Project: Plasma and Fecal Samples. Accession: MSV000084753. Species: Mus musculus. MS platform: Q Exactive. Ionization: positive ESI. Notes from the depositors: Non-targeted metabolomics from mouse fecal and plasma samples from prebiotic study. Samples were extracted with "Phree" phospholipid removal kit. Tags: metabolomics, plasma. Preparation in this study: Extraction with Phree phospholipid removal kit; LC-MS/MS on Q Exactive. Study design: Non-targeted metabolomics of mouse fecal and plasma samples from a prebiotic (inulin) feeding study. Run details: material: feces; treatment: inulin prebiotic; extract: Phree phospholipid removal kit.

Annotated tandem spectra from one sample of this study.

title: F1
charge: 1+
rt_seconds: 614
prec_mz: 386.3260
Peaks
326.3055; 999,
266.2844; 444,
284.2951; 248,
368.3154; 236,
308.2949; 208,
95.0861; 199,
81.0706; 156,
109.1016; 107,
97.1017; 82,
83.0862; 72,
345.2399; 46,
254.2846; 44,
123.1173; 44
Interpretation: Composition C22H44NO4+; not identified further. (p = 1.00).
Peak assignments: 368.3154: C22H42NO3+ (H2O lost); 326.3055: C20H40NO2+ (C2H4O2 lost); 308.2949: C20H38NO+ (C2H6O3 lost); 284.2951: C18H38NO+; 266.2844: C18H36N+; 254.2846: C17H36N+; 123.1173: C9H15+; 109.1016: C8H13+; 97.1017: C7H13+; 95.0861: C7H11+; 83.0862: C6H11+; 81.0706: C6H9+

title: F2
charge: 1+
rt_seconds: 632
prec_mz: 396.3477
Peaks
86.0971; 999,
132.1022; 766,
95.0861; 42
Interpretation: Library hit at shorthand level: FA 18:1 amide of leucine | C24H45NO3 | [M+H]+. Compound class: N-acyl amide.
Peak assignments: 132.1022: C6H14NO2+; 95.0861: C7H11+; 86.0971: C5H12N+

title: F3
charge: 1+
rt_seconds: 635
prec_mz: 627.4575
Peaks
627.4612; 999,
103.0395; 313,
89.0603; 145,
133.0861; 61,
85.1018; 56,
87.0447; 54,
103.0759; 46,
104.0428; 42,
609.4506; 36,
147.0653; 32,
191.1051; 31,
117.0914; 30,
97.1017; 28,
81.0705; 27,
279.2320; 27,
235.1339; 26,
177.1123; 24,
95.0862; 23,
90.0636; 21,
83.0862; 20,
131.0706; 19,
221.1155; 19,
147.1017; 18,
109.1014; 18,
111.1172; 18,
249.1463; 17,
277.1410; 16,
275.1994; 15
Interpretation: Level 4: C34H62N2O8 | [M+H]+.
Peak assignments: 627.4612: C34H63N2O8+ (precursor); 609.4506: C34H61N2O7+ (H2O lost); 279.2320: C18H31O2+; 277.1410: C11H21N2O6+; 249.1463: C10H21N2O5+; 235.1339: C14H19O3+; 147.1017: C7H15O3+; 147.0653: C6H11O4+; 131.0706: C6H11O3+; 117.0914: C6H13O2+; 111.1172: C8H15+; 109.1014: C8H13+; 103.0759: C5H11O2+; 103.0395: C4H7O3+; 97.1017: C7H13+; 95.0862: C7H11+; 87.0447: C4H7O2+; 85.1018: C6H13+; 83.0862: C6H11+; 81.0705: C6H9+
